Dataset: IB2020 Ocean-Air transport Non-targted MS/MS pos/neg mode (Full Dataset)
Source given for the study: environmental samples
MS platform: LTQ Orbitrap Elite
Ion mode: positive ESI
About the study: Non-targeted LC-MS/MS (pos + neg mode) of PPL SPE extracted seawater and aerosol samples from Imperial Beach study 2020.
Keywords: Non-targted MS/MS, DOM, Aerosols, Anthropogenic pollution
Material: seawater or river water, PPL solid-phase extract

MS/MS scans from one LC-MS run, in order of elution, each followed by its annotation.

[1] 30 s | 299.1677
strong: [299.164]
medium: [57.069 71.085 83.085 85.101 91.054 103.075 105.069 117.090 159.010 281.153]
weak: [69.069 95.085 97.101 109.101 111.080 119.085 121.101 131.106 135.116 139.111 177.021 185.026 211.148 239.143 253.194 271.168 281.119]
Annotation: No confident match or formula.

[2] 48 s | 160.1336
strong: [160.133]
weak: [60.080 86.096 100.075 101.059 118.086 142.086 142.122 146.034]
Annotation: The ion is C8H18NO2+.
Assigned peaks: m/z 160.133 precursor | m/z 142.122 C8H16NO+ loss of H2O | m/z 118.086 C5H12NO2+ loss of C3H6 | m/z 101.059 C5H9O2+ loss of C3H9N | m/z 100.075 C5H10NO+ loss of C3H8O | m/z 86.096 C5H12N+ loss of C3H6O2 | m/z 60.080 C3H10N+

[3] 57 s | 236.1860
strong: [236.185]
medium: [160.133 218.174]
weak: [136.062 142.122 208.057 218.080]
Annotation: Ion C11H26NO4+, likely [M+H]+ of C11H25NO4; structure open. Likely class: Organooxygen compounds.
Assigned peaks: m/z 236.185 precursor | m/z 218.174 C11H24NO3+ loss of H2O | m/z 160.133 C8H18NO2+ loss of C3H8O2 | m/z 142.122 C8H16NO+ loss of C3H10O3

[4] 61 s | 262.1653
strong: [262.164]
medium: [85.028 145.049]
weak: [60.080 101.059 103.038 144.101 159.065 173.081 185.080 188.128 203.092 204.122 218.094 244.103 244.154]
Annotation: [M+H]+ of CAR 5:0;O, C12H23NO5 (rule-based lipid annotation).
Assigned peaks: m/z 262.164 precursor | m/z 244.154 C12H22NO4+ loss of H2O | m/z 204.122 C9H18NO4+ loss of C3H6O | m/z 188.128 C9H18NO3+ loss of C3H6O2 | m/z 185.080 C9H13O4+ loss of C3H11NO | m/z 173.081 C8H13O4+ loss of C4H11NO | m/z 159.065 C7H11O4+ | m/z 145.049 C6H9O4+ | m/z 144.101 C7H14NO2+ | m/z 103.038 C4H7O3+ | m/z 101.059 C5H9O2+ | m/z 85.028 C4H5O2+ | m/z 60.080 C3H10N+

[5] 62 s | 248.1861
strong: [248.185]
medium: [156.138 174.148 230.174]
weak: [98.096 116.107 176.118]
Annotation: Ion C12H26NO4+, likely [M+H]+ of C12H25NO4; structure open.
Assigned peaks: m/z 248.185 precursor | m/z 230.174 C12H24NO3+ loss of H2O | m/z 176.118 C12H16O+• | m/z 174.148 C9H20NO2+ loss of C3H6O2 | m/z 156.138 C9H18NO+ loss of C3H8O3 | m/z 116.107 C6H14NO+ | m/z 98.096 C6H12N+

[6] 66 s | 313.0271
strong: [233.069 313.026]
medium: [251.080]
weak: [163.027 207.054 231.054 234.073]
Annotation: No annotation.

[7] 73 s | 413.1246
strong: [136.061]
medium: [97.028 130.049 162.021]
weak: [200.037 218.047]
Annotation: Ion C15H21N6O6S+, likely [M+H]+ of C15H20N6O6S; structure open. Likely class: 5'-deoxyribonucleosides.
Assigned peaks: m/z 218.047 C8H12NO4S+ | m/z 200.037 C8H10NO3S+ | m/z 162.021 C5H8NO3S+ | m/z 136.061 C5H6N5+ | m/z 130.049 C5H8NO3+ | m/z 97.028 C5H5O2+
Possible structures for C15H20N6O6S [M+H]+ (probability): CC(=O)NC(CSCC1OC(n2cnc3c(N)ncnc32)C(O)C1O)C(=O)O (in silico): 22% | other: 78%

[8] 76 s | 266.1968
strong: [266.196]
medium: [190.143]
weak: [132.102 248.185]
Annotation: Ion formula probably C12H28NO5+.
Assigned peaks: m/z 266.196 precursor | m/z 248.185 C12H26NO4+ loss of H2O | m/z 190.143 C9H20NO3+ loss of C3H8O2 | m/z 132.102 C6H14NO2+

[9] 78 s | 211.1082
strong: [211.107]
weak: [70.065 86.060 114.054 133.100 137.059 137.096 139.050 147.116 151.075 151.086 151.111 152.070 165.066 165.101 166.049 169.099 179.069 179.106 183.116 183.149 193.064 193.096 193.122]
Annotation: The ion is C10H15N2O3+.
Assigned peaks: m/z 211.107 precursor | m/z 193.096 C10H13N2O2+ loss of H2O | m/z 166.049 C8H8NO3+ loss of C2H7N | m/z 165.101 C9H13N2O+ loss of CH2O2 | m/z 165.066 C8H9N2O2+ loss of C2H6O | m/z 152.070 C8H10NO2+ loss of C2H5NO | m/z 151.086 C8H11N2O+ loss of C2H4O2 | m/z 151.075 C9H11O2+ loss of CH4N2O | m/z 139.050 C6H7N2O2+ loss of C4H8O | m/z 137.096 C9H13O+ loss of CH2N2O2 | m/z 137.059 C8H9O2+ loss of C2H6N2O | m/z 114.054 C5H8NO2+ loss of C5H7NO | m/z 86.060 C4H8NO+ | m/z 70.065 C4H8N+

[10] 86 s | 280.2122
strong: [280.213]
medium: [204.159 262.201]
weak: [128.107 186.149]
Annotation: No annotation.

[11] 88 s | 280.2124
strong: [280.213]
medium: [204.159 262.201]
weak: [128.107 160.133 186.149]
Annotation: Unassigned.

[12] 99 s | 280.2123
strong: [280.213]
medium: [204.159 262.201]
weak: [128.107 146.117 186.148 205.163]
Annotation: Not annotated.

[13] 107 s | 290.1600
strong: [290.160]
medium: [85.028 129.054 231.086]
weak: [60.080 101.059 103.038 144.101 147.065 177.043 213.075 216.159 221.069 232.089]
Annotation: The ion is C13H24NO6+.
Assigned peaks: m/z 290.160 precursor | m/z 231.086 C10H15O6+ loss of C3H9N | m/z 216.159 C11H22NO3+ loss of C2H2O3 | m/z 213.075 C10H13O5+ loss of C3H11NO | m/z 147.065 C6H11O4+ | m/z 144.101 C7H14NO2+ | m/z 129.054 C6H9O3+ | m/z 103.038 C4H7O3+ | m/z 101.059 C5H9O2+ | m/z 85.028 C4H5O2+ | m/z 60.080 C3H10N+

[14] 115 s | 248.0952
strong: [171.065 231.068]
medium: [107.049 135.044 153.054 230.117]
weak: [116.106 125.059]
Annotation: Ion formula probably C10H18NO4S+.
Assigned peaks: m/z 231.068 C10H15O4S+ loss of NH3 | m/z 171.065 C8H11O4+ loss of C2H7NS | m/z 153.054 C8H9O3+ loss of C2H9NOS | m/z 135.044 C8H7O2+ | m/z 125.059 C7H9O2+ | m/z 107.049 C7H7O+

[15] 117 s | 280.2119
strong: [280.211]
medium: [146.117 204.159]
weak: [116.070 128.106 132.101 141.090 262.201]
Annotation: Ion C13H30NO5+, likely [M+H]+ of C13H29NO5; structure open.
Assigned peaks: m/z 280.211 precursor | m/z 262.201 C13H28NO4+ loss of H2O | m/z 204.159 C10H22NO3+ loss of C3H8O2 | m/z 146.117 C7H16NO2+ | m/z 141.090 C8H13O2+ | m/z 132.101 C6H14NO2+ | m/z 128.106 C7H14NO+ | m/z 116.070 C5H10NO2+

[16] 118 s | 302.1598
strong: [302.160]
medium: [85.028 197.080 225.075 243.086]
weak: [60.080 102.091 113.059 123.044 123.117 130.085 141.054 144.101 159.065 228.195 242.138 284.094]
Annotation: Level 3: CAR 7:2;O2 | C14H23NO6 | [M+H]+. The places of the oxygens and of any double bond are not determined.
Assigned peaks: m/z 302.160 precursor | m/z 243.086 C11H15O6+ loss of C3H9N | m/z 242.138 C12H20NO4+ loss of C2H4O2 | m/z 225.075 C11H13O5+ loss of C3H11NO | m/z 197.080 C10H13O4+ | m/z 159.065 C7H11O4+ | m/z 144.101 C7H14NO2+ | m/z 141.054 C7H9O3+ | m/z 130.085 C6H12NO2+ | m/z 123.117 C9H15+ | m/z 123.044 C7H7O2+ | m/z 113.059 C6H9O2+ | m/z 102.091 C5H12NO+ | m/z 85.028 C4H5O2+ | m/z 60.080 C3H10N+

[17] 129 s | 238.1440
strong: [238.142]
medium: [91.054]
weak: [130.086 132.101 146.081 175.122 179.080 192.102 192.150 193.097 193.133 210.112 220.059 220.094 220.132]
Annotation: The ion is C13H20NO3+.
Assigned peaks: m/z 238.142 precursor | m/z 220.132 C13H18NO2+ loss of H2O | m/z 210.112 C11H16NO3+ loss of C2H4 | m/z 192.102 C11H14NO2+ loss of C2H6O | m/z 146.081 C6H12NO3+ loss of C7H8 | m/z 132.101 C6H14NO2+ | m/z 130.086 C6H12NO2+ | m/z 91.054 C7H7+

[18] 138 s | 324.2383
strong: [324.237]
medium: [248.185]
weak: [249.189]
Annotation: Ion C15H34NO6+, likely [M+H]+ of C15H33NO6; structure open. Likely class: Organonitrogen compounds.
Assigned peaks: m/z 324.237 precursor | m/z 248.185 C12H26NO4+ loss of C3H8O2
Possible structures for C15H33NO6 [M+H]+ (probability): CC(O)COCCN(CCOCC(C)O)CCOCC(C)O: 28% | Tris(2-(2-methoxyethoxy)ethyl)amine, COCCOCCN(CCOCCOC)CCOCCOC: 19% | OCCCOCCN(CCOCCCO)CCOCCCO: 11% | CC(CO)OCCN(CCOC(C)CO)CCOC(C)CO: 9% | other: 33%

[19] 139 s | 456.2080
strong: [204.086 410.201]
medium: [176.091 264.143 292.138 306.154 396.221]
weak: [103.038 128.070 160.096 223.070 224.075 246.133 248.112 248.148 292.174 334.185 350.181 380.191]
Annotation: Ion formula probably C18H34NO12+.
Assigned peaks: m/z 410.201 C17H32NO10+ loss of CH2O2 | m/z 380.191 C16H30NO9+ loss of C2H4O3 | m/z 334.185 C15H28NO7+ | m/z 306.154 C13H24NO7+ | m/z 292.174 C13H26NO6+ | m/z 292.138 C12H22NO7+ | m/z 264.143 C11H22NO6+ | m/z 248.148 C11H22NO5+ | m/z 248.112 C10H18NO6+ | m/z 246.133 C11H20NO5+ | m/z 224.075 C7H14NO7+ | m/z 204.086 C8H14NO5+ | m/z 176.091 C7H14NO4+ | m/z 160.096 C7H14NO3+ | m/z 128.070 C6H10NO2+ | m/z 103.038 C4H7O3+

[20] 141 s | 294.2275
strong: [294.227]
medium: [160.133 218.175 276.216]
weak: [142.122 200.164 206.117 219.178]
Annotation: Ion C14H32NO5+, likely [M+H]+ of C14H31NO5; structure open.
Assigned peaks: m/z 294.227 precursor | m/z 276.216 C14H30NO4+ loss of H2O | m/z 218.175 C11H24NO3+ loss of C3H8O2 | m/z 200.164 C11H22NO2+ loss of C3H10O3 | m/z 160.133 C8H18NO2+ | m/z 142.122 C8H16NO+
